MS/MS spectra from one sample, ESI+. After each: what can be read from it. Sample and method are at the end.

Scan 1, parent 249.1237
95.0492:2[C6H7O+] 105.0703:2[C8H9+] 107.0855:2[C8H11+] 111.0444:2[C6H7O2+] 119.0858:2[C9H11+] 123.0805:2[C8H11O+] 133.1014:2 135.0806:2[C9H11O+] 160.0759:3[C10H10NO+ (loss of C3H7NO2)] 161.0961:2[C11H13O+ (loss of C2H4N2O2)] 162.0917:3[C10H12NO+ (loss of C3H5NO2)] 176.1073:2[C11H14NO+ (loss of C2H3NO2)] 177.1028:3[C10H13N2O+ (loss of C3H4O2)] 185.1078:9[C12H13N2+ (loss of CH2O2 + H2O)] 186.0918:2[C12H12NO+ (loss of CH5NO2)] 188.1076:2[C12H14NO+ (loss of CH3NO2)] 190.0862:2[C11H12NO2+ (loss of C2H5NO)] 203.1196:3 204.1021:6[C12H14NO2+ (loss of CH3NO)] 205.1338:2[C12H17N2O+ (loss of CO2)] 207.1135:2[C11H15N2O2+ (loss of C2H2O)] 213.1026:3[C13H13N2O+ (loss of 2 H2O)] 217.0978:4[C12H13N2O2+ (loss of CH4O)] 221.1296:3[C12H17N2O2+ (loss of CO)] 231.1136:32[C13H15N2O2+ (loss of H2O)] 231.1499:7 232.0967:5[C13H14NO3+ (loss of NH3)] 249.1246:100[C13H17N2O3+ (precursor)]
Assignment: Composition C13H17N2O3+; not identified further. Estimated probability 1.00. tR 186 s.

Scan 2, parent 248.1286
85.0286:3[C4H5O2+] 86.0320:2 87.0324:1 93.0695:1 95.0488:1 97.0646:1 99.0438:1 109.0643:1 120.0801:1 139.0749:1 149.0954:1 153.0915:2[C9H13O2+ (loss of C5H5NO)] 167.1059:1 177.0899:1 185.1177:2 188.0699:1 188.1070:4[C12H14NO+ (loss of C2H4O2)] 189.0722:2 189.1012:1 195.1020:3[C11H15O3+ (loss of C3H3N)] 202.1226:7[C13H16NO+ (loss of CH2O2)] 203.1174:1 213.1129:3 220.1330:2[C13H18NO2+ (loss of CO)] 230.1178:33[C14H16NO2+ (loss of H2O)] 230.1514:4 231.1128:1 248.1272:100[C14H18NO3+ (precursor)]
Assignment: Composition C14H18NO3+; not identified further. Estimated probability 1.00. tR 187 s.

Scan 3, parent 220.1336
81.0703:3[C6H9+] 83.0494:7[C5H7O+] 93.0700:18[C7H9+] 95.0856:7[C7H11+] 97.0649:6[C6H9O+] 107.0857:4[C8H11+] 109.0650:3[C7H9O+] 111.0442:7[C6H7O2+] 111.0805:3[C7H11O+] 115.0754:5[C6H11O2+] 121.1012:7 123.0806:8[C8H11O+ (loss of C5H7NO)] 125.0964:3[C8H13O+ (loss of C5H5NO)] 131.0858:4[C10H11+ (loss of C3H7NO2)] 139.1119:3[C9H15O+ (loss of C4H3NO)] 149.0963:11[C10H13O+ (loss of C3H5NO)] 167.1070:21[C10H15O2+ (loss of C3H3N)] 174.1278:5[C12H16N+ (loss of CH2O2)] 175.0866:3 178.0606:2 185.0464:3 185.1189:9 188.1066:2[C12H14NO+ (loss of CH4O)] 192.0882:3 202.0718:6 202.1229:46[C13H16NO+ (loss of H2O)] 203.1291:3 220.1337:100[C13H18NO2+ (precursor)]
Assignment: Ion C13H18NO2+, likely [M+H]+ of C13H17NO2; structure open. Estimated probability 0.71. tR 192 s.
Candidates for C13H17NO2 [M+H]+, with the chance of each: Pethidinic acid, CN1CCC(C(=O)O)(c2ccccc2)CC1 (12%); none of these (88%)

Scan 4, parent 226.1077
81.0701:4[C6H9+] 84.0810:11[C5H10N+] 93.0699:2 95.0493:3 98.0603:4[C5H8NO+] 99.0680:13 107.0857:2 109.0650:4[C7H9O+] 115.0754:2 124.0760:2 137.0599:72[C8H9O2+ (loss of C3H7NO2)] 138.0910:3 152.1071:2 162.0907:2 165.0551:3 166.1591:3 180.1020:6[C10H14NO2+ (loss of CH2O2)] 190.0859:4[C11H12NO2+ (loss of 2 H2O)] 190.1223:2 208.0972:88[C11H14NO3+ (loss of H2O)] 208.1333:7 208.1688:3 209.0812:10[C11H13O4+ (loss of NH3)] 226.1076:100[C11H16NO4+ (precursor)]
Assignment: Ion C11H16NO4+, likely [M+H]+ of C11H15NO4; structure open. Estimated probability 0.89. tR 193 s.

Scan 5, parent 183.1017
79.0545:11[C6H7+] 81.0702:26[C6H9+] 85.0649:8[C5H9O+ (loss of C5H6O2)] 93.0700:34[C7H9+ (loss of C3H6O3)] 95.0492:18[C6H7O+ (loss of C4H8O2)] 95.0856:49[C7H11+ (loss of C3H4O3)] 97.0649:33[C6H9O+ (loss of C4H6O2)] 99.0442:100[C5H7O2+ (loss of C5H8O)] 105.0700:11[C8H9+ (loss of C2H6O3)] 107.0855:8[C8H11+ (loss of C2H4O3)] 109.0649:18[C7H9O+ (loss of C3H6O2)] 109.1013:21[C8H13+ (loss of C2H2O3)] 113.9638:55 119.0856:39[C9H11+ (loss of CH2O2 + H2O)] 123.0805:87[C8H11O+ (loss of C2H4O2)] 124.0758:14 125.0599:65[C7H9O2+ (loss of C3H6O)] 127.0755:21[C7H11O2+ (loss of C3H4O)] 131.9744:16 137.0963:59[C9H13O+ (loss of CH2O2)] 141.0913:16[C8H13O2+ (loss of C2H2O)] 141.9589:11 147.0806:39[C10H11O+ (loss of 2 H2O)] 155.1068:31[C9H15O2+ (loss of CO)] 159.9693:10 165.0911:89[C10H13O2+ (loss of H2O)] 166.1227:10 183.1016:66[C10H15O3+ (precursor)]
Assignment: Composition C10H15O3+; not identified further. Estimated probability 1.00. tR 198 s.

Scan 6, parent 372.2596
86.0600:5 87.0442:8[C4H7O2+] 89.0599:100[C4H9O2+] 99.0441:4[C5H7O2+] 103.0391:30[C4H7O3+] 103.0754:3 131.0706:4 133.0861:89 147.0653:5[C6H11O4+] 177.1124:26[C8H17O4+] 221.1383:5 239.1495:6[C10H23O6+] 255.1379:3 273.1148:6 273.1480:6 279.1456:5 283.1753:6[C12H27O7+ (loss of C4H11NO)] 291.1231:7 301.1078:4 301.1439:7 319.1181:12 319.1543:10 327.2019:81[C14H31O8+ (loss of C2H7N)] 337.1284:18 337.1657:11 354.1905:3 355.1394:10 355.1740:4
Assignment: Ion C16H38NO8+, likely [M+NH4]+ of C16H34O8; structure open. Estimated probability 0.92. tR 198 s.
Candidates for C16H34O8 [M+NH4]+, with the chance of each: CCOCCOCCOCCOCCOCCOCCOCCO (20%); none of these (80%)

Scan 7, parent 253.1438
81.0701:49[C6H9+] 83.0494:84[C5H7O+] 89.0599:68 91.0544:47[C7H7+] 93.0700:63[C7H9+] 95.0493:65[C6H7O+] 103.0755:100[C5H11O2+] 105.0701:61[C8H9+] 109.0649:40[C7H9O+] 119.0857:51[C9H11+] 121.0650:71[C8H9O+] 123.0808:39[C8H11O+] 124.0759:37 131.0857:46[C10H11+] 133.1012:42 145.1012:40 147.0807:53[C10H11O+] 161.0714:56 161.0962:63[C11H13O+ (loss of C3H8O3)] 171.1169:42[C13H15+ (loss of CH6O4)] 175.1118:51[C12H15O+ (loss of C2H6O3)] 189.1273:44[C13H17O+ (loss of CH2O2 + H2O)] 190.1228:51 208.1332:39 217.1214:59 235.1348:70 235.1443:87 236.1284:81
Assignment: Composition C14H21O4+; not identified further. Estimated probability 1.00. tR 201 s.

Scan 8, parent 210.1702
81.0337:6[C5H5O+] 84.0810:2 87.0442:8[C4H7O2+] 91.0543:3 93.0699:2 98.0602:2 99.0805:5[C6H11O+] 107.0857:2 112.1122:2 117.0911:100[C6H13O2+ (loss of C3H11NO2)] 124.1123:5 135.1017:2 142.0865:4 149.0965:4 150.0912:5 150.1278:8 152.0707:6 164.1068:6 164.1440:3 165.0912:4 166.0499:2 168.1022:2 175.1330:9[C9H19O3+ (loss of H2O + NH3)] 192.1017:14 192.1382:20 193.0865:3 193.1436:43[C9H21O4+ (loss of NH3)]
Assignment: Ion C9H24NO4+, likely [M+NH4]+ of C9H20O4; structure open. Estimated probability 0.94. tR 202 s.
Candidates for C9H20O4 [M+NH4]+, with the chance of each: 1-[2-(2-hydroxypropoxy)propoxy]propan-2-ol, CC(O)COCC(C)OCC(C)O (12%); 3-[3-(3-hydroxypropoxy)propoxy]propan-1-ol, OCCCOCCCOCCCO (8%); none of these (80%)

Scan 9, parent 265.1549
93.0700:2[C7H9+] 95.0493:2[C6H7O+] 97.0649:2[C6H9O+] 110.0602:2[C6H8NO+] 119.0858:2[C9H11+] 121.1015:2 124.0758:6[C7H10NO+] 131.0858:2[C10H11+] 136.0757:2[C8H10NO+] 145.1013:3 159.1171:3[C12H15+] 160.0759:3[C10H10NO+] 161.0962:3[C11H13O+] 162.0917:3[C10H12NO+] 176.1071:2[C11H14NO+ (loss of C3H7NO2)] 187.1118:2[C13H15O+ (loss of CH6N2O2)] 202.1227:4[C13H16NO+ (loss of CH5NO2)] 204.1382:3[C13H18NO+ (loss of CH3NO2)] 219.1528:2 220.0974:2[C12H14NO3+ (loss of C2H7N)] 220.1335:5[C13H18NO2+ (loss of CH3NO)] 229.1359:7 230.1183:5[C14H16NO2+ (loss of H2O + NH3)] 247.1082:4 247.1444:23[C14H19N2O2+ (loss of H2O)] 248.0911:2 248.1285:8[C14H18NO3+ (loss of NH3)] 265.1555:100[C14H21N2O3+ (precursor)]
Assignment: Composition C14H21N2O3+; not identified further. Estimated probability 0.98. tR 203 s.

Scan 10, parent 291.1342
83.0495:3 93.0700:4[C7H9+] 95.0494:4 104.0708:3 118.0652:4 121.0651:3 122.0603:3 124.0759:3 132.0657:4[C5H10NO3+] 132.0806:3 136.0757:3 144.0809:7[C10H10N+] 146.0603:42[C9H8NO+] 148.0757:3 157.1017:3 160.0608:10[C6H10NO4+] 188.0709:96[C11H10NO2+] 202.1227:6[C13H16NO+ (loss of C2H3NO3)] 228.1025:5[C14H14NO2+ (loss of CH5NO2)] 245.1302:11 246.1124:7[C14H16NO3+ (loss of CH3NO)] 255.1141:5 256.0971:3 263.1402:4 273.1238:26[C15H17N2O3+ (loss of H2O)] 273.1597:6 274.1075:12[C15H16NO4+ (loss of NH3)] 291.1346:100[C15H19N2O4+ (precursor)]
Assignment: Composition C15H19N2O4+; not identified further. Estimated probability 1.00. tR 205 s.

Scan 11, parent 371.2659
83.0494:7[C5H7O+] 87.0442:7[C4H7O2+] 89.0599:100 95.0494:6[C6H7O+] 100.0756:8[C5H10NO+] 100.1122:13[C6H14N+] 101.0598:7[C5H9O2+] 109.0650:7[C7H9O+] 111.0442:13[C6H7O2+] 128.0706:18[C6H10NO2+] 133.0861:59 140.0701:6[C7H10NO2+] 177.1123:7 182.1542:23[C11H20NO+] 209.1648:11[C12H21N2O+] 210.1493:96[C12H20NO2+] 227.1760:21[C12H23N2O2+] 228.1613:6 244.2026:19[C12H26N3O2+] 318.1399:9 335.1494:6 336.1504:11 336.2243:7 337.2126:32 354.1247:6 354.1668:10 354.2394:38[C18H32N3O4+ (loss of NH3)] 371.2712:20
Assignment: Ion C18H35N4O4+, likely [M+H]+ of C18H34N4O4; structure open. Estimated probability 0.81. tR 206 s.
Candidates for C18H34N4O4 [M+H]+, with the chance of each: N'-[6-[(6-amino-6-oxohexanoyl)amino]hexyl]hexanediamide, NC(=O)CCCCC(=O)NCCCCCCNC(=O)CCCCC(N)=O (49%); none of these (51%)

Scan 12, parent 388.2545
87.0442:4[C4H7O2+] 89.0598:100[C4H9O2+ (*CCOCCO)] 133.0860:70 177.1122:18[C8H17O4+ (*CCOCCOCCOCCO)] 221.1386:3 283.1753:4 327.2016:3 371.2278:27[C16H35O9+ (loss of NH3)]
Assignment: Octaethylene glycol, OCCOCCOCCOCCOCCOCCOCCOCCO; C16H34O9, [M+NH4]+. No standard was run. Estimated probability 0.91. tR 207 s.
Candidates for C16H34O9 [M+NH4]+, with the chance of each: Octaethylene glycol, OCCOCCOCCOCCOCCOCCOCCOCCO (91%); none of these (9%)

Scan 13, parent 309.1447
109.0650:7[C7H9O+] 121.0649:28[C8H9O+] 124.0759:18[C7H10NO+] 130.0501:10[C5H8NO3+] 138.0553:6[C7H8NO2+] 138.0915:24[C8H12NO+] 142.0865:8[C7H12NO2+] 152.0710:10[C8H10NO2+] 161.0964:6[C11H13O+] 193.0498:17[C10H9O4+] 202.1227:6[C13H16NO+] 203.1044:6 204.1021:19[C12H14NO2+] 218.1177:8[C13H16NO2+ (loss of C2H5NO3)] 228.1018:7[C14H14NO2+ (loss of CH7NO3)] 230.1183:7[C14H16NO2+ (loss of CH5NO3)] 245.1280:12[C14H17N2O2+ (loss of CH2O2 + H2O)] 246.1127:18[C14H16NO3+ (loss of CH5NO2)] 249.1248:13 263.1402:26[C14H19N2O3+ (loss of CH2O2)] 264.1225:11[C14H18NO4+ (loss of CH3NO)] 273.1209:11 274.1070:12[C15H16NO4+ (loss of H2O + NH3)] 291.1339:53[C15H19N2O4+ (loss of H2O)] 291.1698:14 292.1192:33[C15H18NO5+ (loss of NH3)] 292.1574:6 309.1448:100[C15H21N2O5+ (precursor)]
Assignment: Composition C15H21N2O5+; not identified further. Estimated probability 0.99. tR 208 s.

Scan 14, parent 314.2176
87.0442:6[C4H7O2+] 89.0598:100[C4H9O2+] 103.0755:7[C5H11O2+] 109.0649:3 131.0706:3 133.0861:77 147.1022:7[C7H15O3+] 151.0971:3 173.0965:3 177.1126:10 180.1020:5 187.1119:3 191.1105:3 191.1275:3 195.1227:6[C8H19O5+] 215.1070:4 219.1017:3 221.1404:3 228.1602:6[C12H22NO3+ (loss of CH10O4)] 233.1177:6 239.1493:5[C10H23O6+ (loss of C3H9NO)] 246.1711:4[C12H24NO4+ (loss of CH8O3)] 261.1126:7 261.1482:4 279.1225:13 296.1550:3 297.1414:13 297.1912:31[C13H29O7+ (loss of NH3)]
Assignment: Ion C13H32NO7+, likely [M+NH4]+ of C13H28O7; structure open. Estimated probability 0.97. tR 209 s.

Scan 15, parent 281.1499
93.0699:4[C7H9+] 95.0493:5[C6H7O+] 107.0859:4[C8H11+] 109.0650:4[C7H9O+] 119.0855:4[C9H11+] 124.0759:8[C7H10NO+] 135.0807:4[C9H11O+] 138.0914:4[C8H12NO+] 147.0918:14[C9H11N2+] 147.1172:4[C11H15+] 148.0756:4[C9H10NO+] 156.1029:4[C8H14NO2+] 157.1015:4[C12H13+] 161.0962:4[C11H13O+] 165.1026:14[C9H13N2O+] 175.1118:7[C12H15O+] 203.1055:5 210.1207:6 217.1209:4 218.1181:9[C13H16NO2+ (loss of CH5NO2)] 235.1478:5 236.1285:12[C13H18NO3+ (loss of CH3NO)] 245.1194:6 246.1130:6[C14H16NO3+ (loss of H2O + NH3)] 249.1231:4[C13H17N2O3+ (loss of CH4O)] 263.1393:25[C14H19N2O3+ (loss of H2O)] 264.1224:21[C14H18NO4+ (loss of NH3)] 281.1500:100[C14H21N2O4+ (precursor)]
Assignment: Ion formula probably C14H21N2O4+. Estimated probability 0.80. tR 210 s.

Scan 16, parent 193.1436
75.0443:3 81.0702:5[C6H9+] 87.0442:11[C4H7O2+] 91.0543:5[C7H7+] 93.0700:4 95.0492:4 99.0805:9[C6H11O+ (loss of C3H10O3)] 105.0699:7[C8H9+ (loss of CH12O4)] 107.0857:3 109.0651:4 109.0763:4 117.0912:100[C6H13O2+ (loss of C3H8O2)] 119.0494:20 119.0857:7 120.0527:34 120.0811:4 133.1014:6 135.0806:8 147.0808:8 147.1169:5 148.0760:6 151.0755:3 151.0867:23 175.0730:3 175.0880:7 175.1107:5 176.0708:16 193.1434:47[C9H21O4+ (precursor)]
Assignment: Ion C9H21O4+, likely [M+H]+ of C9H20O4; structure open. Estimated probability 0.96. tR 211 s.

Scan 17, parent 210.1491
81.0338:2[C5H5O+] 87.0442:5[C4H7O2+] 91.0543:2[C7H7+] 98.0601:2[C5H8NO+] 105.0699:1[C8H9+] 112.0759:2[C6H10NO+ (loss of C6H10O)] 117.0912:21[C6H13O2+ (loss of C6H7N)] 121.1010:1 124.0759:1[C7H10NO+ (loss of C5H10O)] 124.1128:2[C8H14N+ (loss of C4H6O2)] 135.1018:2 136.0756:2[C8H10NO+ (loss of C4H10O)] 142.0863:1[C7H12NO2+ (loss of C5H8)] 150.0912:3[C9H12NO+ (loss of C3H8O)] 150.1278:2[C10H16N+ (loss of C2H4O2)] 152.0705:1[C8H10NO2+ (loss of C4H10)] 164.1068:5[C10H14NO+ (loss of C2H6O)] 164.1435:2[C11H18N+ (loss of CH2O2)] 165.0908:1[C10H13O2+ (loss of C2H7N)] 166.0502:6 168.1014:2[C9H14NO2+ (loss of C3H6)] 175.1336:1 192.0652:1 192.1019:8 192.1382:11[C12H18NO+ (loss of H2O)] 193.0867:2 193.1437:12 210.1486:100[C12H20NO2+ (precursor)]
Assignment: Composition C12H20NO2+; not identified further. Estimated probability 0.99. tR 215 s.

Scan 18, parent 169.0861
79.0545:6[C6H7+ (loss of C3H6O3)] 81.0701:22[C6H9+ (loss of C3H4O3)] 83.0494:4[C5H7O+ (loss of C4H6O2)] 85.0650:10[C5H9O+ (loss of C4H4O2)] 91.0542:2 93.0700:5[C7H9+ (loss of C2H4O3)] 95.0492:6[C6H7O+ (loss of C3H6O2)] 95.0856:22[C7H11+ (loss of C2H2O3)] 97.0649:3 99.0442:6[C5H7O2+ (loss of C4H6O)] 99.0805:17[C6H11O+ (loss of C3H2O2)] 105.0700:7[C8H9+ (loss of CH2O2 + H2O)] 107.0856:15[C8H11+ (loss of CH2O3)] 109.0649:63[C7H9O+ (loss of C2H4O2)] 109.1013:7 111.0441:100[C6H7O2+ (loss of C3H6O)] 111.0804:6[C7H11O+ (loss of C2H2O2)] 123.0805:70[C8H11O+ (loss of CH2O2)] 123.1166:3 127.0754:57[C7H11O2+ (loss of C2H2O)] 133.0648:3 133.1015:2 141.0911:23[C8H13O2+ (loss of CO)] 151.0756:36[C9H11O2+ (loss of H2O)] 151.1118:16 169.0862:80[C9H13O3+ (precursor)]
Assignment: Composition C9H13O3+; not identified further. Estimated probability 1.00. tR 220 s.
Candidates for C9H12O3 [M+H]+, with the chance of each: 3-methyl-2-(3-oxobutyl)-2H-furan-5-one, CC(=O)CCC1OC(=O)C=C1C (18%); Epoxyoxophorone, CC1(C)CC(=O)C2OC2(C)C1=O (4%); 2-(3-oxobutyl)cyclopentane-1,3-dione, CC(=O)CCC1C(=O)CCC1=O (3%); CC(=O)CCC1=C(C)COC1=O (in silico) (3%); none of these (72%)

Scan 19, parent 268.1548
81.0701:2[C6H9+] 86.0602:5[C4H8NO+] 86.0966:5[C5H12N+] 95.0855:2[C7H11+] 109.0526:2[C6H7NO+•] 109.0647:2[C7H9O+] 116.1072:5[C6H14NO+] 123.0806:10[C8H11O+] 136.0395:6[C7H6NO2+] 151.0393:6[C8H7O3+] 162.1279:3[C11H16N+] 176.0706:2 180.1384:7[C11H18NO+ (loss of C3H4O3)] 183.1014:3[C10H15O3+ (loss of C4H7NO)] 190.1229:6[C12H16NO+ (loss of C2H6O3)] 205.1426:3 208.1335:11[C12H18NO2+ (loss of C2H4O2)] 209.1434:3 218.1173:2[C13H16NO2+ (loss of CH6O2)] 222.1496:2[C13H20NO2+ (loss of CH2O2)] 232.1331:2[C14H18NO2+ (loss of 2 H2O)] 236.1280:2[C13H18NO3+ (loss of CH4O)] 250.0614:4 250.1050:2 250.1415:6 250.1845:2 251.1405:7 268.1560:100[C14H22NO4+ (precursor)]
Assignment: Composition C14H22NO4+; not identified further. Estimated probability 0.99. tR 223 s.

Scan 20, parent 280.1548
85.0286:94[C4H5O2+] 91.0543:6[C7H7+] 97.0649:2 107.0858:3 110.0604:3 124.0759:3 125.0596:4[C7H9O2+] 144.1020:4[C7H14NO2+] 145.1017:2 188.1071:8[C12H14NO+ (loss of C3H8O3)] 202.1220:2 209.1167:3 218.1182:5[C13H16NO2+ (loss of C2H6O2)] 220.1318:3 221.0811:11[C12H13O4+ (loss of C3H9N)] 227.1279:6[C12H19O4+ (loss of C3H3N)] 234.1118:4[C13H16NO3+ (loss of C2H6O)] 234.1493:3 234.1852:8 235.1448:3 244.0977:3 244.1339:5[C15H18NO2+ (loss of 2 H2O)] 248.1276:5[C14H18NO3+ (loss of CH4O)] 262.1079:7 262.1451:18 262.1816:5 263.1400:7 280.1560:100[C15H22NO4+ (precursor)]
Assignment: Composition C15H22NO4+; not identified further. Estimated probability 1.00. tR 223 s.

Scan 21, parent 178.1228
91.0543:1[C7H7+ (loss of C4H9NO)] 105.0700:3[C8H9+ (loss of C3H7NO)] 108.0808:1[C7H10N+ (loss of C4H6O)] 119.0493:2[C8H7O+ (loss of C3H9N)] 122.0970:1[C8H12N+ (loss of C3H4O)] 123.0679:4[C7H9NO+•] 132.0810:1[C9H10N+ (loss of C2H6O)] 133.0842:1 136.0758:7[C8H10NO+ (loss of C3H6)] 137.0837:3[C8H11NO+•] 148.0757:2[C9H10NO+ (loss of C2H6)] 149.0836:3[C9H11NO+•] 150.0913:3[C9H12NO+ (loss of C2H4)] 160.0759:4 162.0917:1[C10H12NO+ (loss of CH4)] 163.0992:2[C10H13NO+•] 178.1224:100[C11H16NO+ (precursor)]
Assignment: Composition C11H16NO+; not identified further. Estimated probability 0.98. tR 232 s.

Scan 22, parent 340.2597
83.0857:2 96.0808:3[C6H10N+] 100.1122:24[C6H14N+] 114.0915:9[C6H12NO+] 117.1389:2 126.0916:3[C7H12NO+] 195.1858:2 196.1698:9[C12H22NO+] 209.1651:9[C12H21N2O+] 210.1492:3[C12H20NO2+] 213.1283:2 213.1964:24[C12H25N2O+] 223.1447:3[C12H19N2O2+] 226.1917:6[C12H24N3O+] 227.1760:2 241.1223:3 259.1342:3 269.1181:2 287.1287:5 304.1567:2 305.1040:2 305.1399:7 322.1306:2 322.1679:3 322.2493:61[C18H32N3O2+ (loss of H2O)] 323.1147:2 323.1528:8 340.2592:100[C18H34N3O3+ (precursor)]
Assignment: Ion C18H34N3O3+, likely [M+H]+ of C18H33N3O3; structure open. Estimated probability 0.90. tR 234 s.
Candidates for C18H33N3O3 [M+H]+, with the chance of each: O=C1CCCCCNC(=O)CCCCC(=O)NCCCCCCN1 (in silico) (17%); O=C1CCCCCNC(=O)CCCCCNC(=O)CCCCCN1 (12%); none of these (71%)

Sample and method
Source given for the study: environmental samples
Acquired on: Q Exactive
Study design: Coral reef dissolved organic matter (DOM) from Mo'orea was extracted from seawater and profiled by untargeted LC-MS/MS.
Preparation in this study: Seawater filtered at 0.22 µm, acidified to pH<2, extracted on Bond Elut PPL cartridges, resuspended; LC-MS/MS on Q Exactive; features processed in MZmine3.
Setting: coral reef, Mo'orea
Method: Q Exactive LC-MS/MS, PPL extract
Material: seawater DOM (PPL extract)
Data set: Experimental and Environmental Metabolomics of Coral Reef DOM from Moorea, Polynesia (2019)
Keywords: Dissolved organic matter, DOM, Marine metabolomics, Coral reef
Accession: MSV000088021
